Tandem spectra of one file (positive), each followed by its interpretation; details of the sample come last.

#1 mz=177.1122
81.0338 3
83.0494 3
85.0288 6 C4H5O2+ (C4H12O2 lost)
87.0442 5 C4H7O2+ (C4H10O2 lost)
89.0599 100 C4H9O2+ (C4H8O2 lost)
91.0543 2
93.0701 4 C7H9+ (CH8O4 lost)
95.0489 2
99.0442 5 C5H7O2+ (C3H10O2 lost)
107.0703 2
107.0859 2
109.0761 3
113.0598 13 C6H9O2+ (C2H8O2 lost)
115.0755 8 C6H11O2+ (C2H6O2 lost)
117.0547 5 C5H9O3+ (C3H8O lost)
117.0698 3
120.0807 5
127.0755 3
128.9510 3
131.0602 5
131.0858 7
133.0770 2
133.0859 9 C6H13O3+ (C2H4O lost)
135.0554 3
135.0804 4
149.0236 27
149.0601 3
149.0712 5
149.0963 4
150.0551 5
159.0809 5
159.0923 3
159.1172 2
160.0426 3
160.0758 2
177.1138 12 C8H17O4+ (precursor)
Result: Ion formula C8H17O4+; adduct and structure open. Eluted at 2.4 min.

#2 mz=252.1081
83.0497 5 C5H7O+ (C4H11NO6 lost)
85.0286 4
95.0130 6 C5H3O2+ (C4H15NO5 lost)
97.0286 11 C5H5O2+ (C4H13NO5 lost)
97.0647 3
102.0551 3
103.0391 9 C4H7O3+ (C5H11NO4 lost)
111.0442 12 C6H7O2+ (C3H11NO5 lost)
115.0391 7 C5H7O3+ (C4H11NO4 lost)
124.0759 8
127.0391 100 C6H7O3+ (C3H11NO4 lost)
133.0647 5
139.0391 24 C7H7O3+ (C2H11NO4 lost)
153.0550 4
157.0496 8 C7H9O4+ (C2H9NO3 lost)
163.0751 5
167.0342 10 C8H7O4+ (CH11NO3 lost)
178.0860 4
181.0498 4
181.0858 4
185.0447 12 C8H9O5+ (CH9NO2 lost)
192.1019 5
192.1377 6
193.0974 5
199.0603 20 C9H11O5+ (2 H2O + NH3 lost)
206.0817 5
206.1170 10
208.1698 5
216.1027 3
217.0708 11 C9H13O6+ (H2O + NH3 lost)
220.0968 6
234.0749 7
234.1125 29
234.1482 6
235.0812 6 C9H15O7+ (NH3 lost)
235.1081 5
Result: Likely formula C9H14O7 ([M+NH4]+, ion C9H18NO7+). Eluted at 1.0 min.

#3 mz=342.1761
83.0494 14 C5H7O+
85.0286 100 C4H5O2+
85.0649 10 C5H9O+
87.0443 30 C4H7O2+
97.0286 32 C5H5O2+
99.0443 27 C5H7O2+
101.0597 13 C5H9O2+
104.1069 18
111.0442 25 C6H7O2+
113.0598 13 C6H9O2+
115.0388 14 C5H7O3+
117.0546 9 C5H9O3+
123.0443 11 C7H7O2+
125.0597 9 C7H9O2+
127.0394 49 C6H7O3+
129.0546 19 C6H9O3+
131.0706 9 C6H11O3+
139.0389 12 C7H7O3+
143.0706 10 C7H11O3+ (C6H17NO6 lost)
145.0497 44 C6H9O4+ (C7H19NO5 lost)
151.0755 8 C9H11O2+ (C4H17NO7 lost)
155.0340 13 C7H7O4+ (C6H21NO5 lost)
161.0809 12 C7H13O4+ (C6H15NO5 lost)
163.0602 9 C6H11O5+ (C7H17NO4 lost)
169.0495 17 C8H9O4+ (C5H19NO5 lost)
183.0655 10 C9H11O4+ (C4H17NO5 lost)
184.0737 20 C9H12O4+•
239.0543 9
297.1089 14
307.0834 13
307.1227 9
307.1560 9
324.1098 13
324.1817 10
325.0948 21
325.1311 13
Result: Likely formula C13H24O9 ([M+NH4]+, ion C13H28NO9+). Eluted at 0.8 min.

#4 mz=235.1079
79.0545 3 C6H7+ (C6H8N2O3 lost)
81.0338 4 C5H5O+ (C7H10N2O2 lost)
83.0493 3 C5H7O+ (C7H8N2O2 lost)
85.0287 3 C4H5O2+ (C8H10N2O lost)
87.0441 2 C4H7O2+ (C8H8N2O lost)
89.0600 3
95.0494 3 C6H7O+ (C6H8N2O2 lost)
97.0286 3 C5H5O2+ (C7H10N2O lost)
97.0647 3 C6H9O+ (C6H6N2O2 lost)
99.0442 2 C5H7O2+ (C7H8N2O lost)
101.0596 2 C5H9O2+ (C7H6N2O lost)
111.0441 5 C6H7O2+ (C6H8N2O lost)
113.0598 26 C6H9O2+ (C6H6N2O lost)
123.0440 2 C7H7O2+ (C5H8N2O lost)
125.0600 4 C7H9O2+ (C5H6N2O lost)
129.0547 2 C6H9O3+ (C6H6N2 lost)
139.0753 2 C8H11O2+ (C4H4N2O lost)
141.0547 2 C7H9O3+ (C5H6N2 lost)
146.0603 2 C9H8NO+ (C3H7NO2 lost)
153.0552 4 C8H9O3+ (C4H6N2 lost)
158.0602 2 C10H8NO+ (C2H7NO2 lost)
171.0654 3
175.0879 4
176.0704 2 C10H10NO2+ (C2H5NO lost)
189.1028 5 C11H13N2O+ (CH2O2 lost)
190.0857 3 C11H12NO2+ (CH3NO lost)
191.0816 2 C10H11N2O2+ (C2H4O lost)
191.1179 7 C11H15N2O+ (CO2 lost)
193.0977 2 C10H13N2O2+ (C2H2O lost)
203.0814 9 C11H11N2O2+ (CH4O lost)
207.1131 2 C11H15N2O2+ (CO lost)
217.0616 2
217.0975 34 C12H13N2O2+ (H2O lost)
217.1329 7
218.0817 2 C12H12NO3+ (NH3 lost)
235.1082 100 C12H15N2O3+ (precursor)
Result: Ion formula C12H15N2O3+; adduct and structure open. Eluted at 2.1 min.

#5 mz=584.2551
82.0653 3
83.0493 2
87.0442 2
97.0648 1
100.0755 2
110.0601 13 C6H8NO+
111.0441 8 C6H7O2+
115.0756 1
124.0758 21 C7H10NO+
125.0599 21 C7H9O2+
128.0707 21 C6H10NO2+
142.0864 38 C7H12NO2+
143.0706 2
152.0707 2
157.0862 1
166.0860 3
170.0813 55 C8H12NO3+
184.0970 100 C9H14NO3+
202.1075 7 C9H16NO4+
216.1233 6 C10H18NO4+
Result: Ion formula C24H42NO15+; adduct and structure open. Class: Organooxygen compounds. Eluted at 2.1 min.

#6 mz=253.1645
87.0443 5 C4H7O2+ (C7H18O4 lost)
89.0599 100 C4H9O2+ (C7H16O4 lost)
93.0699 2
103.0755 5 C5H11O2+ (C6H14O4 lost)
105.0699 3
107.0706 3
119.0857 2
121.1012 2
124.0759 4
133.0860 37 C6H13O3+ (C5H12O3 lost)
147.0806 3
147.1015 3
151.0967 3
161.0961 2
164.1074 4
165.0905 2
165.1027 6
175.0757 2
177.1124 5 C8H17O4+ (C3H8O2 lost)
189.0907 3
190.0862 3
191.1544 6
192.1024 2
193.0991 3
194.0812 2
195.1235 6 C8H19O5+ (C3H6O lost)
197.1172 2
207.1162 4
208.0971 6
217.1345 7
221.0928 6
221.1281 3
235.1081 9
235.1446 10
236.0918 7
236.1302 2
Result: Likely formula C11H24O6 ([M+H]+, ion C11H25O6+). Class: Organooxygen compounds. Eluted at 2.8 min.

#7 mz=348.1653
85.0285 18 C4H5O2+
88.0756 12
95.0493 13 C6H7O+
98.0602 14
99.0443 11 C5H7O2+
99.0808 11 C6H11O+
114.0916 13
130.0865 19
139.0397 10 C7H7O3+
151.0757 10 C9H11O2+ (C6H15NO6 lost)
165.0550 10 C9H9O3+ (C6H17NO5 lost)
177.0910 9 C11H13O2+ (C4H13NO6 lost)
179.0699 17 C10H11O3+ (C5H15NO5 lost)
205.0854 11 C12H13O3+ (C3H13NO5 lost)
207.0654 41
221.0818 19 C12H13O4+ (C3H13NO4 lost)
224.0915 15
225.0754 19
239.0914 15 C12H15O5+ (C3H11NO3 lost)
243.0863 11 C11H15O6+ (C4H11NO2 lost)
249.0762 20 C13H13O5+ (C2H13NO3 lost)
249.1129 12 C14H17O4+ (CH9NO4 lost)
267.0866 34 C13H15O6+ (C2H11NO2 lost)
267.1227 11 C14H19O5+ (CH7NO3 lost)
271.0816 27 C12H15O7+ (C3H11NO lost)
277.1072 16 C15H17O5+ (H9NO3 lost)
284.1127 19 C13H18NO6+ (C2H8O2 lost)
285.0966 27 C13H17O7+ (C2H9NO lost)
295.0813 21
295.1175 23 C15H19O6+ (2 H2O + NH3 lost)
313.0914 34
313.1276 19 C15H21O7+ (H2O + NH3 lost)
316.1393 100 C14H22NO7+ (CH4O lost)
330.1366 14
331.0977 15
331.1343 12
Result: Ion formula C15H26NO8+; adduct and structure open. Eluted at 2.4 min.

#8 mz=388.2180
89.0599 50 C4H9O2+
133.0861 43 C6H13O3+
151.0966 4 C6H15O4+
173.0965 2
177.1125 8 C8H17O4+
189.0912 2
195.1232 3
201.0911 2
215.1070 2
217.0867 3
233.0809 2
239.1494 100 C10H23O6+ (C5H11NO4 lost)
243.1014 4
245.1176 3
247.0967 3
261.0764 3
261.1123 4
271.0964 3
279.0868 3
289.0714 3
289.1073 8
293.1030 2
307.0814 7
307.1179 8
308.1854 3
317.1023 6
317.1388 2
325.0923 5
325.1282 4
335.0762 6
335.1131 12
353.0865 9
353.1241 13
371.0971 5
371.1346 5
388.2216 9 C15H34NO10+ (precursor)
Result: Likely formula C15H30O10 ([M+NH4]+, ion C15H34NO10+). Eluted at 2.7 min.

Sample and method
Source given for the study: Ocean Environmental Samples
Mass spectrometer: Q Exactive
Method: Q Exactive
Dataset: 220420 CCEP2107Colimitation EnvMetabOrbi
